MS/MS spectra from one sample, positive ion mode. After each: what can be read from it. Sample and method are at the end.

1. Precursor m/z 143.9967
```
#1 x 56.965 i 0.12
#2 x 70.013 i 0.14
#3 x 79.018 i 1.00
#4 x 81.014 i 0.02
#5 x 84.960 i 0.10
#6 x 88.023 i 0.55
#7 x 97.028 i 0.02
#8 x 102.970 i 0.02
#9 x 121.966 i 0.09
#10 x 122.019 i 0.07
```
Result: Unassigned. RT = 252 s

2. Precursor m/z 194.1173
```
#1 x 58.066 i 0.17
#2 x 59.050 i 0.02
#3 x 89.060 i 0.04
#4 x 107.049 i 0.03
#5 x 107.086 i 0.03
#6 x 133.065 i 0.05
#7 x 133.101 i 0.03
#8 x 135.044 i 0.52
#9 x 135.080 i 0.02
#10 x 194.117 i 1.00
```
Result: Composition C11H16NO2+; not identified further. (p = 1.00). RT = 253 s.
Candidates for C11H16NO2 [M]+, with the chance of each: 0.30 (4-carboxyphenyl)methyl-trimethylazanium, C[N+](C)(C)Cc1ccc(C(=O)O)cc1; 0.70 none of these

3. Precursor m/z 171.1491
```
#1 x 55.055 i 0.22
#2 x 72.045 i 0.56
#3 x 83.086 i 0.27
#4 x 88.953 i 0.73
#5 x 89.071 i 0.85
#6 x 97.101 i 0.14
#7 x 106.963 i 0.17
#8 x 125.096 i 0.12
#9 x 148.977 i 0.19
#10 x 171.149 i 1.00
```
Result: Composition C9H19N2O+; not identified further. (p = 0.96). RT = 254 s.
Candidates for C9H18N2O [M+H]+, with the chance of each: 0.37 3-Cyclohexyl-1,1-dimethylurea, CN(C)C(=O)NC1CCCCC1; 0.63 none of these

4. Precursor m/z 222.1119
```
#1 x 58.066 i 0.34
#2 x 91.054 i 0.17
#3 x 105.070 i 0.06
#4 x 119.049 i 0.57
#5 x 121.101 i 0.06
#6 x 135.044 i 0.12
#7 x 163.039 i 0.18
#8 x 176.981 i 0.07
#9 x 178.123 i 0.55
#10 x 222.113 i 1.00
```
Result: Fragments: 178.123 C11H16NO+, 119.049 C8H7O+, 58.066 C3H8N+. Composition C12H16NO3+; not identified further. (p = 1.00). RT = 256 s.
Candidates for C12H16NO3 [M]+, with the chance of each: 0.10 C[N+](C)(C)CC(=O)c1ccc(C(=O)O)cc1 (in silico); 0.10 C[N+](C)(C)C(C(=O)O)C(=O)c1ccccc1 (in silico); 0.80 none of these

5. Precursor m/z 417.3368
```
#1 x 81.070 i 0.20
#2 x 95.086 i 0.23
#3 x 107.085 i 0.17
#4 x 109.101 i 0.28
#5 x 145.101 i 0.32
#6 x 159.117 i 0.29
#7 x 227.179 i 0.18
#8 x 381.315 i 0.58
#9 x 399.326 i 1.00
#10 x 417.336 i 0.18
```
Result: Composition C27H45O3+; not identified further. Likely class: Steroids and steroid derivatives. (p = 1.00). RT = 261 s

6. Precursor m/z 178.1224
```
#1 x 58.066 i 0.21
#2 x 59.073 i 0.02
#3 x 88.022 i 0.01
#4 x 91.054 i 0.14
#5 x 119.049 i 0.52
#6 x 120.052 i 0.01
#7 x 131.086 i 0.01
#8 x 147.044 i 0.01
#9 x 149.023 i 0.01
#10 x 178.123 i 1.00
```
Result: Assigned ions: 119.049 C8H7O+, 91.054 C7H7+, 58.066 C3H8N+. Composition C11H16NO+; not identified further. Likely class: Benzene and substituted derivatives. (p = 1.00). RT = 261 s.
Candidates for C11H16NO [M]+, with the chance of each: 0.31 (3-formylphenyl)methyl-trimethylazanium, C[N+](C)(C)Cc1cccc(C=O)c1; 0.27 (2-formylphenyl)methyl-trimethylazanium, C[N+](C)(C)Cc1ccccc1C=O; 0.16 trimethyl(phenacyl)azanium, C[N+](C)(C)CC(=O)c1ccccc1; 0.04 (4-formylphenyl)methyl-trimethylazanium, C[N+](C)(C)Cc1ccc(C=O)cc1; 0.22 none of these

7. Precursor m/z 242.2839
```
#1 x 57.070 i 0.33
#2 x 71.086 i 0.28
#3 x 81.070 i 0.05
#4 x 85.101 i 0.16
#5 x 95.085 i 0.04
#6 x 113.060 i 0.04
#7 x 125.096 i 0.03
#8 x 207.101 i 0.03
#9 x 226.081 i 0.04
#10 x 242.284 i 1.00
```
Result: Composition C16H36N+; not identified further. Likely class: Organonitrogen compounds. (p = 1.00). RT = 261 s

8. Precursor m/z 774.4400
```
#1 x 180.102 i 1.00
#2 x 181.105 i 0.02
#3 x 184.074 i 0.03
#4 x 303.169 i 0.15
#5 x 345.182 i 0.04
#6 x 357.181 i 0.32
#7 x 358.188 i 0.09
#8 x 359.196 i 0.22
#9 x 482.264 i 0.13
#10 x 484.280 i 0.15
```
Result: Not annotated. RT = 261 s

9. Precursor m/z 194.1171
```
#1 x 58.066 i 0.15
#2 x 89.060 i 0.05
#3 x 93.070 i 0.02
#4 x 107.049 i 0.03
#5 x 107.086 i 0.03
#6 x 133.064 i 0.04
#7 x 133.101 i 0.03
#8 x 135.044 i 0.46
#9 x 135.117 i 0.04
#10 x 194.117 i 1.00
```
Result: Fragment formulas: 135.044 C8H7O2+, 58.066 C3H8N+. Composition C11H16NO2+; not identified further. (p = 1.00). RT = 264 s.
Candidates for C11H16NO2 [M]+, with the chance of each: 0.15 (4-carboxyphenyl)methyl-trimethylazanium, C[N+](C)(C)Cc1ccc(C(=O)O)cc1; 0.85 none of these

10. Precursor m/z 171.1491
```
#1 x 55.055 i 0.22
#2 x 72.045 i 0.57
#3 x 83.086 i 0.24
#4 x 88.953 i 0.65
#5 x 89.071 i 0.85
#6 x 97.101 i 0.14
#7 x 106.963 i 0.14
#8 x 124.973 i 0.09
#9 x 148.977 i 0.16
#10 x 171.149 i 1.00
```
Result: Composition C9H19N2O+; not identified further. (p = 0.96). RT = 265 s.
Candidates for C9H18N2O [M+H]+, with the chance of each: 0.37 3-Cyclohexyl-1,1-dimethylurea, CN(C)C(=O)NC1CCCCC1; 0.63 none of these

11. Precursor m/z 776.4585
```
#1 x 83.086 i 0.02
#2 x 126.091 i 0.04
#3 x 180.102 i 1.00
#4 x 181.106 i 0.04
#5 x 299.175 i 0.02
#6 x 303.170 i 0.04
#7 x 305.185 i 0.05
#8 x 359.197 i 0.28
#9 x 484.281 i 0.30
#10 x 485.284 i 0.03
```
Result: Unknown. RT = 267 s

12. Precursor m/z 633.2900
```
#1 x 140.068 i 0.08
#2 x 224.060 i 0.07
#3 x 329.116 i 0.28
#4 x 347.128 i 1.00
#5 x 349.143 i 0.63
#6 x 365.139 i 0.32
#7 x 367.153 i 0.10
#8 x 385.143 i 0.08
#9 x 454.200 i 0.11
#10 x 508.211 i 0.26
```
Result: No annotation. RT = 268 s

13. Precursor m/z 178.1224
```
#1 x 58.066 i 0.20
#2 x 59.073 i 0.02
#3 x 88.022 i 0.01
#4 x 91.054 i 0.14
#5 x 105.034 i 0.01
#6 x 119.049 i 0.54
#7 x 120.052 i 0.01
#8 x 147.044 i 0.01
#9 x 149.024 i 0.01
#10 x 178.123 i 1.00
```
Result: Fragments: 119.049 C8H7O+, 91.054 C7H7+, 58.066 C3H8N+. Composition C11H16NO+; not identified further. Likely class: Benzene and substituted derivatives. (p = 1.00). RT = 271 s.
Candidates for C11H16NO [M]+, with the chance of each: 0.31 (3-formylphenyl)methyl-trimethylazanium, C[N+](C)(C)Cc1cccc(C=O)c1; 0.27 (2-formylphenyl)methyl-trimethylazanium, C[N+](C)(C)Cc1ccccc1C=O; 0.16 trimethyl(phenacyl)azanium, C[N+](C)(C)CC(=O)c1ccccc1; 0.04 (4-formylphenyl)methyl-trimethylazanium, C[N+](C)(C)Cc1ccc(C=O)cc1; 0.22 none of these

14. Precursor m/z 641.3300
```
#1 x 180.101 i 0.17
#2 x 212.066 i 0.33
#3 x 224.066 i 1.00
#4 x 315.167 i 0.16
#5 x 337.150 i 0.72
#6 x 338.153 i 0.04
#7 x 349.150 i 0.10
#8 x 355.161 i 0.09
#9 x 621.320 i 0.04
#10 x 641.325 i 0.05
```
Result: Unknown. RT = 272 s

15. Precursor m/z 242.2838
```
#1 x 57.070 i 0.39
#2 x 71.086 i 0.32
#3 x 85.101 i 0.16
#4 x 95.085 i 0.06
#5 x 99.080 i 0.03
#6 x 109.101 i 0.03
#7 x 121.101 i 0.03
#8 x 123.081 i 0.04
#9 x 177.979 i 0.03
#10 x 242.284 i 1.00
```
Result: Composition C16H36N+; not identified further. Likely class: Organonitrogen compounds. (p = 1.00). RT = 272 s

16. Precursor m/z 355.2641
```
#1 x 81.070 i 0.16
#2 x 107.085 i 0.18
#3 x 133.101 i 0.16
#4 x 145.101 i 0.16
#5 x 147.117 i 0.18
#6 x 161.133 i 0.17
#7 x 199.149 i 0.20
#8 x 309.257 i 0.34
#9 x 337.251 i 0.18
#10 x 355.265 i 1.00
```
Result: Composition C24H35O2+; not identified further. Likely class: Steroids and steroid derivatives. (p = 1.00). RT = 273 s

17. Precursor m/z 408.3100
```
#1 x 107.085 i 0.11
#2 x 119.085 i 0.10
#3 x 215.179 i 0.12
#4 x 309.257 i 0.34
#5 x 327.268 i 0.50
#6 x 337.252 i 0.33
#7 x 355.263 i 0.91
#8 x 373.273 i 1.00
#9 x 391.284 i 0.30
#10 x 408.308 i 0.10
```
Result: Composition C24H42NO4+; not identified further. (p = 1.00). RT = 273 s

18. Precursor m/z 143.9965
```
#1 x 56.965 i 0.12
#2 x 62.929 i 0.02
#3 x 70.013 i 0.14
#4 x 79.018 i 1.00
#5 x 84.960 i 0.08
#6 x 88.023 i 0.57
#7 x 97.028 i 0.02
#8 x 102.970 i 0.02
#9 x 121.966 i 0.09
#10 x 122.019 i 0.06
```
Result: Not annotated. RT = 274 s

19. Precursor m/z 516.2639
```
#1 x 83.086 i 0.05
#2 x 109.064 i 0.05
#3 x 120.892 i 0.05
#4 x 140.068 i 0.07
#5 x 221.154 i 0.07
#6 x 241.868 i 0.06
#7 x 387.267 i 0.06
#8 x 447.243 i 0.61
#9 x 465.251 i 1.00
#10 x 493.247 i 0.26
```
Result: Unassigned. RT = 274 s

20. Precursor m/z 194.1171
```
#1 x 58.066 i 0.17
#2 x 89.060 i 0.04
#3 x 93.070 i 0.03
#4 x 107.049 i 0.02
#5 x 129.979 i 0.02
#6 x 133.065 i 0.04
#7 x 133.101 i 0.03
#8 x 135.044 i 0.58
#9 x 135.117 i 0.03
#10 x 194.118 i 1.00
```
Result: Peaks explained: 135.117 C10H15+, 135.044 C8H7O2+, 133.065 C9H9O+, 58.066 C3H8N+. Composition C11H16NO2+; not identified further. (p = 1.00). RT = 277 s.
Candidates for C11H16NO2 [M]+, with the chance of each: 0.15 (4-carboxyphenyl)methyl-trimethylazanium, C[N+](C)(C)Cc1ccc(C(=O)O)cc1; 0.85 none of these

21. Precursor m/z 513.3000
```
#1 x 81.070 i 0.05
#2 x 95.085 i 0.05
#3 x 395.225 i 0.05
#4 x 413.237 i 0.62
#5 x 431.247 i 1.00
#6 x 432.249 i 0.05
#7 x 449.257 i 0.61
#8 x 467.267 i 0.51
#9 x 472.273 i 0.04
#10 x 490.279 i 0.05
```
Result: Unassigned. RT = 279 s

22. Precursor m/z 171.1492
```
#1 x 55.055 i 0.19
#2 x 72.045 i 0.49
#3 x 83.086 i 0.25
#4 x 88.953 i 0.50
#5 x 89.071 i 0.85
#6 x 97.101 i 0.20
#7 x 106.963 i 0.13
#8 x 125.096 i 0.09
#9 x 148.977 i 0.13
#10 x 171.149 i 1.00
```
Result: Composition C9H19N2O+; not identified further. (p = 0.96). RT = 280 s.
Candidates for C9H18N2O [M+H]+, with the chance of each: 0.37 3-Cyclohexyl-1,1-dimethylurea, CN(C)C(=O)NC1CCCCC1; 0.63 none of these

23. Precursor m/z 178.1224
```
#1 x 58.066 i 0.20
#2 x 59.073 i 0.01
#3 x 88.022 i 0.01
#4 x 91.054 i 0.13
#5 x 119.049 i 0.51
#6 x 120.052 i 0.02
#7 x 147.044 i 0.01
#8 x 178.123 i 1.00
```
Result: Composition C11H16NO+; not identified further. Likely class: Benzene and substituted derivatives. (p = 1.00). RT = 282 s.
Candidates for C11H16NO [M]+, with the chance of each: 0.31 (3-formylphenyl)methyl-trimethylazanium, C[N+](C)(C)Cc1cccc(C=O)c1; 0.27 (2-formylphenyl)methyl-trimethylazanium, C[N+](C)(C)Cc1ccccc1C=O; 0.16 trimethyl(phenacyl)azanium, C[N+](C)(C)CC(=O)c1ccccc1; 0.04 (4-formylphenyl)methyl-trimethylazanium, C[N+](C)(C)Cc1ccc(C=O)cc1; 0.22 none of these

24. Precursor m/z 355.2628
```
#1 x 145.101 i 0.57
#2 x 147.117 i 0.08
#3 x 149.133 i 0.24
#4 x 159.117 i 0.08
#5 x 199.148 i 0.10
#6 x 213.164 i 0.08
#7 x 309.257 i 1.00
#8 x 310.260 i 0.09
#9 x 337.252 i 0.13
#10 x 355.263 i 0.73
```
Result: Peaks explained: 337.252 C24H33O+, 309.257 C23H33+, 149.133 C11H17+, 145.101 C11H13+. Composition C24H35O2+; not identified further. (p = 1.00). RT = 284 s

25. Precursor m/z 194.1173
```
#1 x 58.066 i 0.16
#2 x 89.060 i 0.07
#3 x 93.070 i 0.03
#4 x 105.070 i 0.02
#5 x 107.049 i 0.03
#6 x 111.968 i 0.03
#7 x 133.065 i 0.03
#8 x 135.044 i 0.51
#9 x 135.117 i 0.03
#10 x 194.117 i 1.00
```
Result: Assigned ions: 135.044 C8H7O2+, 58.066 C3H8N+. Composition C11H16NO2+; not identified further. (p = 1.00). RT = 287 s.
Candidates for C11H16NO2 [M]+, with the chance of each: 0.15 (4-carboxyphenyl)methyl-trimethylazanium, C[N+](C)(C)Cc1ccc(C(=O)O)cc1; 0.85 none of these

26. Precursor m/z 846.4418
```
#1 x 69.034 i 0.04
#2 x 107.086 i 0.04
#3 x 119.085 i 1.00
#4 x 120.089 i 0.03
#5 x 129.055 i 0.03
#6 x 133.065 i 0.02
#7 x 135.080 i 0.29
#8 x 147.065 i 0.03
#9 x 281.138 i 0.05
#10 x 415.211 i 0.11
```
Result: Unassigned. RT = 291 s

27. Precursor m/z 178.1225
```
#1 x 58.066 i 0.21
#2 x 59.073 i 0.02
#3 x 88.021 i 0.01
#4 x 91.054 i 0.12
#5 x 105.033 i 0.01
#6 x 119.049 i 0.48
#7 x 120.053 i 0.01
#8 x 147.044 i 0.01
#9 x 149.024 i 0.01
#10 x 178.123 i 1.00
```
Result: Composition C11H16NO+; not identified further. Likely class: Benzene and substituted derivatives. (p = 1.00). RT = 292 s.
Candidates for C11H16NO [M]+, with the chance of each: 0.31 (3-formylphenyl)methyl-trimethylazanium, C[N+](C)(C)Cc1cccc(C=O)c1; 0.27 (2-formylphenyl)methyl-trimethylazanium, C[N+](C)(C)Cc1ccccc1C=O; 0.16 trimethyl(phenacyl)azanium, C[N+](C)(C)CC(=O)c1ccccc1; 0.04 (4-formylphenyl)methyl-trimethylazanium, C[N+](C)(C)Cc1ccc(C=O)cc1; 0.22 none of these

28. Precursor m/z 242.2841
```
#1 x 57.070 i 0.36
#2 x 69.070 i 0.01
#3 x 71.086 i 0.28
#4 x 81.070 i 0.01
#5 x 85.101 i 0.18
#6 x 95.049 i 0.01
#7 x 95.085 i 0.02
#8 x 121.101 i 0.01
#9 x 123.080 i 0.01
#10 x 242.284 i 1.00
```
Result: Main product ions: 71.086 C5H11+, 57.070 C4H9+. Composition C16H36N+; not identified further. Likely class: Organonitrogen compounds. (p = 1.00). RT = 293 s

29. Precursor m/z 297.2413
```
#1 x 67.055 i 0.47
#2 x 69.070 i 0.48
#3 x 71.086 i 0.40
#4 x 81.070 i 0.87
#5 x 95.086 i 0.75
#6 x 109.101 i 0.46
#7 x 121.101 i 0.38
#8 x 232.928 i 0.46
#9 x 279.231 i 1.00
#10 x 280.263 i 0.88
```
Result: Main product ions: 279.231 C18H31O2+, 95.086 C7H11+, 81.070 C6H9+, 69.070 C5H9+. Composition C18H33O3+; not identified further. (p = 1.00). RT = 294 s

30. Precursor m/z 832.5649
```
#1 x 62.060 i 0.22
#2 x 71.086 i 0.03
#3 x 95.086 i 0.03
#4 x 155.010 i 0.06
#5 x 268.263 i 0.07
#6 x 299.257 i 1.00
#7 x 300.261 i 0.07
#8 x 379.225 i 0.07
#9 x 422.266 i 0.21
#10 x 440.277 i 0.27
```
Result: No annotation. RT = 298 s

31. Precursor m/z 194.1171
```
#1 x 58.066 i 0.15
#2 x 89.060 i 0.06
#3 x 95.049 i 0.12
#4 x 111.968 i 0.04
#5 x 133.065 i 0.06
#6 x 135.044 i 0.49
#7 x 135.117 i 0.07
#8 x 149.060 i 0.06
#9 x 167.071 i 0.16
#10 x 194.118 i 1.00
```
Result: Composition C11H16NO2+; not identified further. (p = 0.97). RT = 300 s

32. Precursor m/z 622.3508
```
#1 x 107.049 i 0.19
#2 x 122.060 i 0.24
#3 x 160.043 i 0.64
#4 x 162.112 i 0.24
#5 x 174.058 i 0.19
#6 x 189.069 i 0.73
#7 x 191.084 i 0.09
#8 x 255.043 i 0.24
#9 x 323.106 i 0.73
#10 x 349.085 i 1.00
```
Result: No confident match or formula. RT = 301 s

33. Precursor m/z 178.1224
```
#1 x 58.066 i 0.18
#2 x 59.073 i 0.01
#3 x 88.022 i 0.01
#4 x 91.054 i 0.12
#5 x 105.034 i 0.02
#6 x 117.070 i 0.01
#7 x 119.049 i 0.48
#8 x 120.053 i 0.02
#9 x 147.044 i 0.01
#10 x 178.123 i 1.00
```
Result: Fragments: 119.049 C8H7O+, 91.054 C7H7+, 58.066 C3H8N+. Composition C11H16NO+; not identified further. Likely class: Benzene and substituted derivatives. (p = 1.00). RT = 303 s.
Candidates for C11H16NO [M]+, with the chance of each: 0.31 (3-formylphenyl)methyl-trimethylazanium, C[N+](C)(C)Cc1cccc(C=O)c1; 0.27 (2-formylphenyl)methyl-trimethylazanium, C[N+](C)(C)Cc1ccccc1C=O; 0.16 trimethyl(phenacyl)azanium, C[N+](C)(C)CC(=O)c1ccccc1; 0.04 (4-formylphenyl)methyl-trimethylazanium, C[N+](C)(C)Cc1ccc(C=O)cc1; 0.22 none of these

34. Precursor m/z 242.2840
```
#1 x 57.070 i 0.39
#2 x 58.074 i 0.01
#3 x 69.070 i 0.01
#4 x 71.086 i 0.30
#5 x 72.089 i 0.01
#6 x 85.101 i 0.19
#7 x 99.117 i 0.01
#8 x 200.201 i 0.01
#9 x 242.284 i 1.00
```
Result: Composition C16H36N+; not identified further. Likely class: Organonitrogen compounds. (p = 1.00). RT = 304 s

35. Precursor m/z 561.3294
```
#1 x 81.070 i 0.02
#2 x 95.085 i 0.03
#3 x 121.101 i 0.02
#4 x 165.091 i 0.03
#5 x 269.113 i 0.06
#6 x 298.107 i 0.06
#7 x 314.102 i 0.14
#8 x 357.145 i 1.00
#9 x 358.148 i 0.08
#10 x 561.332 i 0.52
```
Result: No confident match or formula. RT = 309 s

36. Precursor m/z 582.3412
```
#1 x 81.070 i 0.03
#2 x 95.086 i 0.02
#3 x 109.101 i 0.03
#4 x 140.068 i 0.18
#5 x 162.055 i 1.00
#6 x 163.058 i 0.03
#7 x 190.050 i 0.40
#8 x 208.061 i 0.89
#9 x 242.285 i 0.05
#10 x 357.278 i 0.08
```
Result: Unknown. RT = 310 s

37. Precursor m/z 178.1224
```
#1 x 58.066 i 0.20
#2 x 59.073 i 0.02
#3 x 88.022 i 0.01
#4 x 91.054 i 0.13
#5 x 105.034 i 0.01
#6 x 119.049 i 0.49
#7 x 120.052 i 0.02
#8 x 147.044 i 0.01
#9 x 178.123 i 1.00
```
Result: Assigned ions: 119.049 C8H7O+, 91.054 C7H7+, 58.066 C3H8N+. Composition C11H16NO+; not identified further. (p = 1.00). RT = 314 s.
Candidates for C11H16NO [M]+, with the chance of each: 0.31 (3-formylphenyl)methyl-trimethylazanium, C[N+](C)(C)Cc1cccc(C=O)c1; 0.27 (2-formylphenyl)methyl-trimethylazanium, C[N+](C)(C)Cc1ccccc1C=O; 0.16 trimethyl(phenacyl)azanium, C[N+](C)(C)CC(=O)c1ccccc1; 0.04 (4-formylphenyl)methyl-trimethylazanium, C[N+](C)(C)Cc1ccc(C=O)cc1; 0.22 none of these

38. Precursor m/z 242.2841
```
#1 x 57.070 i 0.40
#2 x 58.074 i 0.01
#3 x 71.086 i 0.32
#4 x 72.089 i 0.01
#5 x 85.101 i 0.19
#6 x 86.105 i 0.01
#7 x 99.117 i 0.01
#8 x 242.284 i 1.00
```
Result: Composition C16H36N+; not identified further. Likely class: Organonitrogen compounds. (p = 1.00). RT = 315 s

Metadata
Organism: Homo sapiens
Instrument: Q Exactive
Preparation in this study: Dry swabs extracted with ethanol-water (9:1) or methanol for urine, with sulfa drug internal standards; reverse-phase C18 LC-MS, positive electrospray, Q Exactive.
This injection: extract: ethanol-water (9:1); clinical group: healthy; material: feces; method: C18 positive ESI, Q Exactive
Study: Amerindians UrbanizationGradient
